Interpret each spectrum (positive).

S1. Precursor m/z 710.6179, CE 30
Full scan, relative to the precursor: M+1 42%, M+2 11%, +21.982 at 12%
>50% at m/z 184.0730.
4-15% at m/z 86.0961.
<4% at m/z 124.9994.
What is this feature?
Unknown. RT = 19.0 min

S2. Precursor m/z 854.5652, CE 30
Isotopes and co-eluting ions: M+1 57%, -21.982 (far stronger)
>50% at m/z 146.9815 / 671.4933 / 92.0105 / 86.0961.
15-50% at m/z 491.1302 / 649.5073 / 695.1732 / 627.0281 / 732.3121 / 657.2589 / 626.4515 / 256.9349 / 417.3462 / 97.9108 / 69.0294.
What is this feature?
Lipid PC 40:7 (C48H82NO8P, [M+Na]+); chains and positions are not fixed. This ion alone may not settle the call. RT = 19.0 min.
Fragment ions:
  86.0961 = C5H12N+
  92.0105 = C3H3NNaO+
  146.9815 = C2H5NaO4P+

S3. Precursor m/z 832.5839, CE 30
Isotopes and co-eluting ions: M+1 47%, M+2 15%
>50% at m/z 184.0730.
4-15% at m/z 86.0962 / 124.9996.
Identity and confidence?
[M+H]+ of PC 40:7, C48H82NO8P (rule-based lipid annotation). Sum composition; the individual chains are not resolved. RT = 19.1 min.
Fragment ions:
  86.0962 = C5H12N+
  124.9996 = C2H6O4P+
  184.0730 = C5H15NO4P+

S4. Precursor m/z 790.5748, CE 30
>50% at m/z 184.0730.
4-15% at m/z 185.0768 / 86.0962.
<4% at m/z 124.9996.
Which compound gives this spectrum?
Lipid PC O-38:7 (C46H80NO7P, [M+H]+); chains and positions are not fixed. RT = 19.1 min.
Fragment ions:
  86.0962 = C5H12N+
  184.0730 = C5H15NO4P+

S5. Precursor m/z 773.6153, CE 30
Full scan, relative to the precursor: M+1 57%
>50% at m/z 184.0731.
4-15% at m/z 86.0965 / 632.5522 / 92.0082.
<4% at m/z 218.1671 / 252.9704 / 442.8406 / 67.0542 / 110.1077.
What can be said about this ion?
No confident match or formula. RT = 19.1 min

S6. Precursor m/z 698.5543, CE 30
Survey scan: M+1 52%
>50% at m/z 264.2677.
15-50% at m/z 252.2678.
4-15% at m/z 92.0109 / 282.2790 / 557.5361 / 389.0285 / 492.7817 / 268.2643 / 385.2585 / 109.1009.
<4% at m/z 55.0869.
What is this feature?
Fragments are those of a hexosylceramide. Mass fits HexCer 18:1;O2/16:1, C40H75NO8, as [M+H]+. Double-bond positions are not determined. RT = 19.2 min.
Fragment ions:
  109.1009 = C8H13+
  252.2678 = C17H34N+
  264.2677 = C18H34N+
  282.2790 = C18H36NO+
  385.2585 = C21H37O6+

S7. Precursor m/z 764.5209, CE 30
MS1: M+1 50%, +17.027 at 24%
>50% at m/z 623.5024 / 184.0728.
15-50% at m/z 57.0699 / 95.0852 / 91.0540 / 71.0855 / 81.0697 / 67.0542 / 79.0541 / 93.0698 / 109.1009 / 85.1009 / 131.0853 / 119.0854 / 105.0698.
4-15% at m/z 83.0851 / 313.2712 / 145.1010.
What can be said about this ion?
The ion is C43H75NO8P+. RT = 19.2 min.
Fragment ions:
  57.0699 = C4H9+
  67.0542 = C5H7+
  71.0855 = C5H11+
  79.0541 = C6H7+
  81.0697 = C6H9+
  83.0851 = C6H11+
  85.1009 = C6H13+
  91.0540 = C7H7+
  93.0698 = C7H9+
  95.0852 = C7H11+
  105.0698 = C8H9+
  109.1009 = C8H13+
  119.0854 = C9H11+
  131.0853 = C10H11+
  145.1010 = C11H13+
  184.0728 = C5H15NO4P+
  623.5024 = C41H67O4+

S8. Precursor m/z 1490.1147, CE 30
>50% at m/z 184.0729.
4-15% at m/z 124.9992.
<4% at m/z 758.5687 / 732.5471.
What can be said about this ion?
No confident match or formula. RT = 19.3 min

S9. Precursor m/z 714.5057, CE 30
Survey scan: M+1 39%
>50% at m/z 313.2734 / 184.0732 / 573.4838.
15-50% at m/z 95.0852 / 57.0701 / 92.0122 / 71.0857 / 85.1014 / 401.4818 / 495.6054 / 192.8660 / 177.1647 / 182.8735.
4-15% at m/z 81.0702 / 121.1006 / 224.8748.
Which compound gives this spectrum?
The ion is C39H73NO8P+. RT = 19.3 min.
Fragment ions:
  57.0701 = C4H9+
  71.0857 = C5H11+
  81.0702 = C6H9+
  85.1014 = C6H13+
  95.0852 = C7H11+
  121.1006 = C9H13+
  184.0732 = C5H15NO4P+
  313.2734 = C19H37O3+

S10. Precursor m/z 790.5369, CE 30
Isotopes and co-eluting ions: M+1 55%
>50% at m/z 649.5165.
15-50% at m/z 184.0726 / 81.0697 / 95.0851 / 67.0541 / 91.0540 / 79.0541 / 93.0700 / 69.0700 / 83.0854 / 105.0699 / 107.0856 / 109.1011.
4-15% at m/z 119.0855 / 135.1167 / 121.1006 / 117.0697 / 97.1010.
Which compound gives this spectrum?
The ion is C45H77NO8P+. Class: Glycerophospholipids. RT = 19.3 min.
Fragment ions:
  67.0541 = C5H7+
  69.0700 = C5H9+
  79.0541 = C6H7+
  81.0697 = C6H9+
  83.0854 = C6H11+
  91.0540 = C7H7+
  93.0700 = C7H9+
  95.0851 = C7H11+
  97.1010 = C7H13+
  105.0699 = C8H9+
  107.0856 = C8H11+
  109.1011 = C8H13+
  117.0697 = C9H9+
  119.0855 = C9H11+
  121.1006 = C9H13+
  135.1167 = C10H15+
  184.0726 = C5H15NO4P+
  649.5165 = C43H69O4+

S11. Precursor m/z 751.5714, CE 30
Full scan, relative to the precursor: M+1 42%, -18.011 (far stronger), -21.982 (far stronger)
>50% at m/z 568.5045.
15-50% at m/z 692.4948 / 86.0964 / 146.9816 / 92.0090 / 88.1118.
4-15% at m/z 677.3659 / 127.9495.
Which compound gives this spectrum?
C41H81N2NaO6P+; most likely C41H81N2O6P as [M+Na]+. No structure assigned. Class: Sphingolipids. RT = 19.3 min.
Fragment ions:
  86.0964 = C5H12N+
  88.1118 = C5H14N+
  127.9495 = CNNaO3P+
  146.9816 = C2H5NaO4P+
  568.5045 = C36H67NNaO2+
  692.4948 = C38H72NNaO6P+ (loss of C3H9N)

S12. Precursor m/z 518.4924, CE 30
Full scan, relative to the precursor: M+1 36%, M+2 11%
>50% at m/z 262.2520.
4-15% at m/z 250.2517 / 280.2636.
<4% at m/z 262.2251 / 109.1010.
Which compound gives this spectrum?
The ion is C34H64NO2+. RT = 19.3 min.
Fragment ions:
  250.2517 = C17H32N+
  262.2520 = C18H32N+
  280.2636 = C18H34NO+

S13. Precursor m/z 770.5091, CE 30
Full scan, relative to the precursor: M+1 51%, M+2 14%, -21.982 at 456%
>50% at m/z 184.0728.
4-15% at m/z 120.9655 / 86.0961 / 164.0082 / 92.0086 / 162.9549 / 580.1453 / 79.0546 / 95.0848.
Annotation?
The ion is C43H74NNaO7P+. This ion alone may not settle the call. RT = 19.4 min.
Fragment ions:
  79.0546 = C6H7+
  86.0961 = C5H12N+
  95.0848 = C7H11+
  164.0082 = C2H8NNaO4P+

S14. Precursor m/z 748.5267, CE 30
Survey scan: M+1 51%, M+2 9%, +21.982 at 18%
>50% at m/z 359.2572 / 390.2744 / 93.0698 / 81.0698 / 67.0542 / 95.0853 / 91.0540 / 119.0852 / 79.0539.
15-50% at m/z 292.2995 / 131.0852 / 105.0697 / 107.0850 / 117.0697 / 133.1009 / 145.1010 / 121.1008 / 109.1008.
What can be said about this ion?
The ion is C43H75NO7P+. RT = 19.4 min.
Fragment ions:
  67.0542 = C5H7+
  79.0539 = C6H7+
  81.0698 = C6H9+
  91.0540 = C7H7+
  93.0698 = C7H9+
  95.0853 = C7H11+
  105.0697 = C8H9+
  107.0850 = C8H11+
  109.1008 = C8H13+
  117.0697 = C9H9+
  119.0852 = C9H11+
  121.1008 = C9H13+
  131.0852 = C10H11+
  133.1009 = C10H13+
  145.1010 = C11H13+
  292.2995 = C20H38N+
  359.2572 = C23H35O3+
  390.2744 = C24H38O4+•

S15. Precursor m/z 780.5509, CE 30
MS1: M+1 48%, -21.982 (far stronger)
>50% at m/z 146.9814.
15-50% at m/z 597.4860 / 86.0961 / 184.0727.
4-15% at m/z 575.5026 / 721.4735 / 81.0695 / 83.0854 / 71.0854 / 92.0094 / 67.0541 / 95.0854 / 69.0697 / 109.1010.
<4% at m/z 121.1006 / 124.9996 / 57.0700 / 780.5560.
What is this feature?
C42H80NNaO8P+; most likely C42H80NO8P as [M+Na]+. No structure assigned. Class: Glycerophospholipids. RT = 19.4 min.
Fragment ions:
  67.0541 = C5H7+
  69.0697 = C5H9+
  71.0854 = C5H11+
  81.0695 = C6H9+
  83.0854 = C6H11+
  86.0961 = C5H12N+
  95.0854 = C7H11+
  109.1010 = C8H13+
  146.9814 = C2H5NaO4P+
  575.5026 = C37H67O4+
  597.4860 = C39H65O4+
  780.5560 = C42H80NNaO8P+ (precursor)

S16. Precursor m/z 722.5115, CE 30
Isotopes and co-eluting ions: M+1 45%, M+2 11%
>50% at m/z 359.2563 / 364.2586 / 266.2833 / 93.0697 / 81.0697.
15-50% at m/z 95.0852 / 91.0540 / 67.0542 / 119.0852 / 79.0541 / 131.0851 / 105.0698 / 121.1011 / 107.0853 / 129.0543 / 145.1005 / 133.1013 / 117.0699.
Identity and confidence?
The ion is C41H73NO7P+. Class: Glycerophospholipids. RT = 19.4 min.
Fragment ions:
  67.0542 = C5H7+
  79.0541 = C6H7+
  81.0697 = C6H9+
  91.0540 = C7H7+
  93.0697 = C7H9+
  95.0852 = C7H11+
  105.0698 = C8H9+
  107.0853 = C8H11+
  117.0699 = C9H9+
  119.0852 = C9H11+
  121.1011 = C9H13+
  129.0543 = C6H9O3+
  131.0851 = C10H11+
  133.1013 = C10H13+
  145.1005 = C11H13+
  266.2833 = C18H36N+
  359.2563 = C23H35O3+

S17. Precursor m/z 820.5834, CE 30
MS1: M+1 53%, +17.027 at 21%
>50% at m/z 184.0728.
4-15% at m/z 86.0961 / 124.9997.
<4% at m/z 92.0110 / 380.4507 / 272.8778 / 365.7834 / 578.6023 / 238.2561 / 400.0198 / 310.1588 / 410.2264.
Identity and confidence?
The ion is C47H83NO8P+. RT = 19.5 min.
Fragment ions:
  86.0961 = C5H12N+
  124.9997 = C2H6O4P+
  184.0728 = C5H15NO4P+

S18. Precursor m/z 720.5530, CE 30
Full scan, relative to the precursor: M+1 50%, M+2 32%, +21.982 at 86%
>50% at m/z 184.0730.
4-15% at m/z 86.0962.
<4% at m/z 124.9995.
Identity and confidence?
The ion is C39H79NO8P+. RT = 19.5 min.
Fragment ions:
  86.0962 = C5H12N+
  184.0730 = C5H15NO4P+

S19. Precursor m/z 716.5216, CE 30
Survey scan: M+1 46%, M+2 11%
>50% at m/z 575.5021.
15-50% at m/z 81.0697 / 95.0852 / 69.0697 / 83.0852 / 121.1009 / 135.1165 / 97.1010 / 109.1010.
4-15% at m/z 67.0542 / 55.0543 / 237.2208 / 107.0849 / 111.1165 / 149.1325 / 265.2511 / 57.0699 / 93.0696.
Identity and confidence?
The ion is C39H75NO8P+. RT = 19.5 min.
Fragment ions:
  55.0543 = C4H7+
  57.0699 = C4H9+
  67.0542 = C5H7+
  69.0697 = C5H9+
  81.0697 = C6H9+
  83.0852 = C6H11+
  93.0696 = C7H9+
  95.0852 = C7H11+
  97.1010 = C7H13+
  107.0849 = C8H11+
  109.1010 = C8H13+
  111.1165 = C8H15+
  121.1009 = C9H13+
  135.1165 = C10H15+
  149.1325 = C11H17+
  237.2208 = C16H29O+
  265.2511 = C18H33O+
  575.5021 = C37H67O4+

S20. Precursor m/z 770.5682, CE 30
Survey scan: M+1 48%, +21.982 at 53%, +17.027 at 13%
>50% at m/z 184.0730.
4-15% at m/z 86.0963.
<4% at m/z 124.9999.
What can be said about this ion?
The ion is C43H81NO8P+. Class: Glycerophospholipids. RT = 19.5 min.
Fragment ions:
  86.0963 = C5H12N+
  184.0730 = C5H15NO4P+

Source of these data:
Organism: Mus musculus
Acquired on: Thermo Q Exactive Orbitrap
Dose: 100 uM
Genotype: Bckdha knockout
Material: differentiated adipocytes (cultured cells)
Time: 96 h
Treatment: iso-FA 16:0[D7] tracer
Strain: 3T3-L1
Cobalamin: 500 nM
Data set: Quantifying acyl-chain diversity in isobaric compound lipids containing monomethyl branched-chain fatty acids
